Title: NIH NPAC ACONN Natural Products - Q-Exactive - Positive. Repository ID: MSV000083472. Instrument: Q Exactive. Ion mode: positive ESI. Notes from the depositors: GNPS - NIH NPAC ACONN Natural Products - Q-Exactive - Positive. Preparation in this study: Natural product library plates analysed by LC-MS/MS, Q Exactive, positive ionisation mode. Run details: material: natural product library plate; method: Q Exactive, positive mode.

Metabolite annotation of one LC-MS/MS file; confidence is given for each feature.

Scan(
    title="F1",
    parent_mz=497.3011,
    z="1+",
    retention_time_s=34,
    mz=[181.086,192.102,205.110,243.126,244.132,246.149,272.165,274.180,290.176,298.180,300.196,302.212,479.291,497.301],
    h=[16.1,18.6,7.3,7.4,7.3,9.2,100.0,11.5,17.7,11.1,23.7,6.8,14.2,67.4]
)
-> Level 2: C29H40N2O5 | [M+H]+ | CCC1C[N+]2([O-])CCc3cc(OC)c(OC)cc3C2CC1CC1NCCc2cc(OC)c(OC)cc21 A positional isomer or stereoisomer could give the same spectrum. Class: Emetine alkaloids.

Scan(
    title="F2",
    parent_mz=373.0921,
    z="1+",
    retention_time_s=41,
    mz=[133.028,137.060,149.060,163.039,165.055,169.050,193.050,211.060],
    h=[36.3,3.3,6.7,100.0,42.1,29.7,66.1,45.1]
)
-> Composition C19H17O8+; not identified further. Likely class: Coumarins and derivatives. Estimated probability 0.98.

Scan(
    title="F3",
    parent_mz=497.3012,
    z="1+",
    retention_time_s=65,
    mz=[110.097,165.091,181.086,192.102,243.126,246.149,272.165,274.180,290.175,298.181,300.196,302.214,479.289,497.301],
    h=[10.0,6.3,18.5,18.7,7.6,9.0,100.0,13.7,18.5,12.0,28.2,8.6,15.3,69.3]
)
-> [M+H]+ of C29H40N2O5; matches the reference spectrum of C(C)C1C[N+]2([O-])CCc3cc(OC)c(OC)cc3C2CC1CC1NCCc2cc(OC)c(OC)cc21. (Alkaloids and derivatives > Emetine alkaloids)

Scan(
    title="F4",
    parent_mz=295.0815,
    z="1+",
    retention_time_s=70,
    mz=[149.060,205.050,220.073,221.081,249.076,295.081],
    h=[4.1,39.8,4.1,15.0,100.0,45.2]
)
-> Likely formula C14H14O7 ([M+H]+, ion C14H15O7+). Likely class: Isocoumarins and derivatives. Estimated probability 1.00.
Structure candidates for C14H14O7 [M+H]+, most likely first: COc1cc(OC)c2c(=O)oc(CC(O)C(=O)O)cc2c1 8% | COc1cc2cc(CC(O)C(=O)O)oc(=O)c2cc1OC (in silico) 3% | other 89%

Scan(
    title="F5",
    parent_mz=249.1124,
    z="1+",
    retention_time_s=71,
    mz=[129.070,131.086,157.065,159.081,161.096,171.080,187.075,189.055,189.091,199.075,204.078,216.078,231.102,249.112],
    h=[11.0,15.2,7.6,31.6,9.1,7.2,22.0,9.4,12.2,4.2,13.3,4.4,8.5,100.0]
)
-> Composition C14H17O4+; not identified further. Estimated probability 1.00.

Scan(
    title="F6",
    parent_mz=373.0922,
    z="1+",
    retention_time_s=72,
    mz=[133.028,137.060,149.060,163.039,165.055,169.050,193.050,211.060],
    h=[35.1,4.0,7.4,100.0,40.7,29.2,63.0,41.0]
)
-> Composition C19H17O8+; not identified further. Likely class: Coumarins and derivatives. Estimated probability 0.98.

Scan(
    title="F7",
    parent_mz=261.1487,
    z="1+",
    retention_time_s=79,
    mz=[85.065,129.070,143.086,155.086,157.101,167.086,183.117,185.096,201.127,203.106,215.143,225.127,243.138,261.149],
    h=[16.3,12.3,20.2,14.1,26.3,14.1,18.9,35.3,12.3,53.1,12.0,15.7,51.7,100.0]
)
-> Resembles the [M+H-2H2O]+ spectrum of Dihydroartemisinin (CC1CCC2C(C)C(O)OC3OC4(C)CCC1C32OO4, m/z 249.1485); the precursor differs by +C. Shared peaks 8, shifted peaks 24. Ion formula C16H21O3+. The scaffold is a hypothesis.

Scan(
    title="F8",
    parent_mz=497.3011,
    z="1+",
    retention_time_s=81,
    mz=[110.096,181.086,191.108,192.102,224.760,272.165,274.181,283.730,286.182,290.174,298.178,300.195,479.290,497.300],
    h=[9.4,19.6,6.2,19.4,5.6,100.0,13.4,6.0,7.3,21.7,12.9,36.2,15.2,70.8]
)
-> C29H40N2O5, [M+H]+: CCC1C[N+]2([O-])CCc3cc(OC)c(OC)cc3C2CC1CC1NCCc2cc(OC)c(OC)cc21 or an isomer (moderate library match). (Alkaloids and derivatives > Emetine alkaloids)

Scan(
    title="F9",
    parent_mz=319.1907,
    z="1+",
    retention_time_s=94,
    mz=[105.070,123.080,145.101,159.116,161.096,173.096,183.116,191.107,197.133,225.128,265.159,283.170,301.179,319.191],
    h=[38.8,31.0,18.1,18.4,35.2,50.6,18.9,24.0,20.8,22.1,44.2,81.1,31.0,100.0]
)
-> C19H26O4, [M+H]+: O=C1CC2C3=C(CC(=O)C2(C)C1)C1(C)CC(O)C(O)CC1CC3 or an isomer (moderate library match).

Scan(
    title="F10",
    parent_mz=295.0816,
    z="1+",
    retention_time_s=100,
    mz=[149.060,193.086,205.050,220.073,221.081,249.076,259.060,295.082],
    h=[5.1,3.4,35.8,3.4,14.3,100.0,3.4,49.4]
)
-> Likely formula C14H14O7 ([M+H]+, ion C14H15O7+). Likely class: Isocoumarins and derivatives. Estimated probability 1.00.
Structure candidates for C14H14O7 [M+H]+, most likely first: COc1cc(OC)c2c(=O)oc(CC(O)C(=O)O)cc2c1 8% | COc1cc2cc(CC(O)C(=O)O)oc(=O)c2cc1OC (in silico) 3% | other 89%

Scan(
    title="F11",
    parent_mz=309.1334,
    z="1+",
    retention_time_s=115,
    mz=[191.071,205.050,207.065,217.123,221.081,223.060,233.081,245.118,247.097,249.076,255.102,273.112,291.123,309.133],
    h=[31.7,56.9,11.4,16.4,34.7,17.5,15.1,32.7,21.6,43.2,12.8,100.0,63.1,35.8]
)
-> Likely formula C16H20O6 ([M+H]+, ion C16H21O6+). Likely class: Isocoumarins and derivatives. Estimated probability 0.99.
Structure candidates for C16H20O6 [M+H]+, most likely first: 3-(2,4-dihydroxypentyl)-6,8-dimethoxyisochromen-1-one, COc1cc(OC)c2c(=O)oc(CC(O)CC(C)O)cc2c1 11% | other 89%

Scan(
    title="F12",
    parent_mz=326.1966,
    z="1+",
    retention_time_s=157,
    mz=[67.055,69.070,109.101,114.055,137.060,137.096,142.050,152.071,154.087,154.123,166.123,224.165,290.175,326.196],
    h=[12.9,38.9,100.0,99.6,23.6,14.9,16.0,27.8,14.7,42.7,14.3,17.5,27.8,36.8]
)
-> Composition C17H28NO5+; not identified further. Estimated probability 1.00.

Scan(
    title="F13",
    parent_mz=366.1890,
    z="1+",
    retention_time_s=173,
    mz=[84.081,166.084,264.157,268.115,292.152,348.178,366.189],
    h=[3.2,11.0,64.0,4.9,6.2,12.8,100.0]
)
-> Tentative: 3-hydroxy-6-[[(E)-3-hydroxy-2,4-dimethylhept-4-enoyl]amino]-2,4-dimethyl-5-oxohexanoic acid (C17H29NO6, [M+Na]+), CCC=C(C)C(O)C(C)C(=O)NCC(=O)C(C)C(O)C(C)C(=O)O, or a close isomer. Belongs to Organic acids and derivatives > Hydroxy acids and derivatives.

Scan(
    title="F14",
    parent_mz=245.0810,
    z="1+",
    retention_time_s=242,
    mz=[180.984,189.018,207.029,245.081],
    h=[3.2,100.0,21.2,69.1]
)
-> Likely formula C14H12O4 ([M+H]+, ion C14H13O4+). Likely class: Coumarins and derivatives. Estimated probability 0.96.
Structure candidates for C14H12O4 [M+H]+, most likely first: 2,2-dimethyl-3H-pyrano[2,3-f]chromene-4,8-dione, CC1(C)CC(=O)c2ccc3oc(=O)ccc3c2O1 11% | Graveolone, CC1(C)CC(=O)c2cc3ccc(=O)oc3cc2O1 5% | CC1(C)CC(=O)c2c(ccc3ccc(=O)oc23)O1 (in silico) 5% | other 79%

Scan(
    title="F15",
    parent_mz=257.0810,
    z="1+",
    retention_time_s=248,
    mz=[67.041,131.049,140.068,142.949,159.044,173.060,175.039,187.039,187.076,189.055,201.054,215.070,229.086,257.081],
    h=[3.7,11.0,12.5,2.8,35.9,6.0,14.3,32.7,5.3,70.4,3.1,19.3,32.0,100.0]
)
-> Composition C15H13O4+; not identified further. Likely class: Coumarins and derivatives. Estimated probability 1.00.

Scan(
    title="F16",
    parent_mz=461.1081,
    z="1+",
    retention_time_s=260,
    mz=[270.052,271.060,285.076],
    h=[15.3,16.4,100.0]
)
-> Likely formula C22H20O11 ([M+H]+, ion C22H21O11+). Estimated probability 0.96.

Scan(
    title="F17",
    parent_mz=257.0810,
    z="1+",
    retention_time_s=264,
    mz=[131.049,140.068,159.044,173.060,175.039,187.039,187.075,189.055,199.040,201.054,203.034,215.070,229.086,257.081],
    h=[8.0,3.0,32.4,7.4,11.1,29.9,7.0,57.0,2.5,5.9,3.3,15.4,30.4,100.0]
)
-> Composition C15H13O4+; not identified further. Likely class: Coumarins and derivatives. Estimated probability 1.00.

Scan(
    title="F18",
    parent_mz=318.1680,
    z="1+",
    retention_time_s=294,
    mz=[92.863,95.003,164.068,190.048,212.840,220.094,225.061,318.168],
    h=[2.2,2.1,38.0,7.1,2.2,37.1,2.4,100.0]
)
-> Likely formula C16H25NO4 ([M+Na]+, ion C16H25NNaO4+). Estimated probability 0.95.

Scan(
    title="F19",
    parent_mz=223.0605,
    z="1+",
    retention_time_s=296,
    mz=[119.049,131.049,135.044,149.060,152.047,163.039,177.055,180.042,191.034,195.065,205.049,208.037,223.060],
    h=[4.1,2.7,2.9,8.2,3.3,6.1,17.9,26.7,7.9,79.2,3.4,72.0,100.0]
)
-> Likely formula C11H10O5 ([M+H]+, ion C11H11O5+). Estimated probability 0.83.

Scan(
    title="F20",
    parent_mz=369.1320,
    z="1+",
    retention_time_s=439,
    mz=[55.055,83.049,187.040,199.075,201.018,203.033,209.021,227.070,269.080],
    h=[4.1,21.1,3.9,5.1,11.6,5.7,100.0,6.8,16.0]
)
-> Unknown.

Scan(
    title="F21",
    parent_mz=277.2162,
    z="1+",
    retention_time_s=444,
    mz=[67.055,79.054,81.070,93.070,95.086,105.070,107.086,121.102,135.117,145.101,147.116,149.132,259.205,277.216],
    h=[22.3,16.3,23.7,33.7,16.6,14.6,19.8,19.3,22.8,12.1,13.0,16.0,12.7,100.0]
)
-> Composition C18H29O2+; not identified further. Estimated probability 1.00.

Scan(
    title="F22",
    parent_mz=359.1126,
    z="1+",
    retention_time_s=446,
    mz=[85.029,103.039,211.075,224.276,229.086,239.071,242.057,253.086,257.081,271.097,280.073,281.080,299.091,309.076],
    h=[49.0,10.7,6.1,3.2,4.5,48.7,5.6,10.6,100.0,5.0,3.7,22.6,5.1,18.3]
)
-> Composition C19H19O7+; not identified further. Estimated probability 0.99.

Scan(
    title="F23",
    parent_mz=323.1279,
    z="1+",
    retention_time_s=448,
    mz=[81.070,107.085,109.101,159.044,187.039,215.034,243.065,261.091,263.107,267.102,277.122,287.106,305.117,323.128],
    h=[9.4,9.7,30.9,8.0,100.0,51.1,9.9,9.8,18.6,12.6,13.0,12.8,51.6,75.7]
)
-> Composition C20H19O4+; not identified further. Estimated probability 0.99.

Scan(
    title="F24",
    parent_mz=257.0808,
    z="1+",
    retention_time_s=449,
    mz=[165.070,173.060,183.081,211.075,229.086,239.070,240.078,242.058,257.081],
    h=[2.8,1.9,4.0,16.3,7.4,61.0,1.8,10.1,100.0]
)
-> Composition C15H13O4+; not identified further. Possibly formed in the source. Estimated probability 1.00.

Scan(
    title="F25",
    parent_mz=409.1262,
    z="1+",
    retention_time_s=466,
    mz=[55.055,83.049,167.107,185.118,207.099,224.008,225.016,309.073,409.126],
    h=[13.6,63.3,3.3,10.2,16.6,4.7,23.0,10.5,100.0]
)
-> [3-hydroxy-3-methyl-1-(7-oxofuro[3,2-g]chromen-9-yl)oxybutan-2-yl] (Z)-2-methylbut-2-enoate, C21H22O7, [M+Na]+, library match (level 2). SMILES CC=C(C)C(=O)OC(COc1c2occc2cc2ccc(=O)oc12)C(C)(C)O Alternative with the same formula: [3-hydroxy-2-methyl-4-(7-oxofuro[3,2-g]chromen-9-yl)oxybutan-2-yl] (Z)-2-methylbut-2-enoate (CC=C(C)C(=O)OC(C)(C)C(O)COc1c2occc2cc2ccc(=O)oc12). Belongs to Phenylpropanoids and polyketides / Coumarins and derivatives.

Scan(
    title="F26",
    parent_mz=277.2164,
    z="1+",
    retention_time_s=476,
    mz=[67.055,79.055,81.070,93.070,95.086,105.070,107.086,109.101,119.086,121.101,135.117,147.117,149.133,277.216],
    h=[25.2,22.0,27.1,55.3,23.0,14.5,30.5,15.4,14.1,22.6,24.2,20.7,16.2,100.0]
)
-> Composition C18H29O2+; not identified further. Estimated probability 1.00.

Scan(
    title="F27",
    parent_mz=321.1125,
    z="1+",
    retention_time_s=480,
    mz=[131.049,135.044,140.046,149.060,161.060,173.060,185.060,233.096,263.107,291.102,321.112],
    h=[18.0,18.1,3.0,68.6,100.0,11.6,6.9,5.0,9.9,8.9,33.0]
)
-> Composition C20H17O4+; not identified further. Estimated probability 0.99.

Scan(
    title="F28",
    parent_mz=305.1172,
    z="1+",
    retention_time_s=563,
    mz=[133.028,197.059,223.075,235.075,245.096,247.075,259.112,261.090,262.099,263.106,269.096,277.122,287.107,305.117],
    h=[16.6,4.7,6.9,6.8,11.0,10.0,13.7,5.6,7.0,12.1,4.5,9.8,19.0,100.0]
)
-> Composition C20H17O3+; not identified further. Estimated probability 0.99.

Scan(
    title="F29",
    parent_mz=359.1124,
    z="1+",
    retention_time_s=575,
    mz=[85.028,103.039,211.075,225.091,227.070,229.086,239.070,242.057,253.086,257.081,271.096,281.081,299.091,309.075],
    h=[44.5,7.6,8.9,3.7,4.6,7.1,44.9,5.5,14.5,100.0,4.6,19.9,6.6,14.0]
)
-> Composition C19H19O7+; not identified further. Estimated probability 0.99.

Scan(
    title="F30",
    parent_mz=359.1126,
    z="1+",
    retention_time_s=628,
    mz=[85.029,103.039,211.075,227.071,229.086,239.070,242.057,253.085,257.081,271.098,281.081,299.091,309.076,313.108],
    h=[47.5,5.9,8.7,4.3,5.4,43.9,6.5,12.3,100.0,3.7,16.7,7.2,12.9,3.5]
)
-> Composition C19H19O7+; not identified further. Estimated probability 0.99.

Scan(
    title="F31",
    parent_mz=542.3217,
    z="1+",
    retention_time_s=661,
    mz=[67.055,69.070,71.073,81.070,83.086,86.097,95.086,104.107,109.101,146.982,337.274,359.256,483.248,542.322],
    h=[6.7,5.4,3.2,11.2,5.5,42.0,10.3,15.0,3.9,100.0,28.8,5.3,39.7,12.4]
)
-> Likely formula C26H50NO7P ([M+Na]+, ion C26H50NNaO7P+). Likely class: Glycerophospholipids. Estimated probability 0.97.

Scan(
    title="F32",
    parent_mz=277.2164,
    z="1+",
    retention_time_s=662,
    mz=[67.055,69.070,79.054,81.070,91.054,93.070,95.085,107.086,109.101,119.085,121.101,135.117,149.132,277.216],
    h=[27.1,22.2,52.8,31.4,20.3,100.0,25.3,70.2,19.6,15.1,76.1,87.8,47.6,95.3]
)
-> Composition C18H29O2+; not identified further. Estimated probability 1.00.

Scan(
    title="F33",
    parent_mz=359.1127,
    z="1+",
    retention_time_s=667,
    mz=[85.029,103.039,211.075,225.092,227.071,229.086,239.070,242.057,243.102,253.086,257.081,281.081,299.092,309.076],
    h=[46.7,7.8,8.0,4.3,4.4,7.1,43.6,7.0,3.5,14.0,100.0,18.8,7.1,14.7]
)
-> Composition C19H19O7+; not identified further. Estimated probability 0.99.
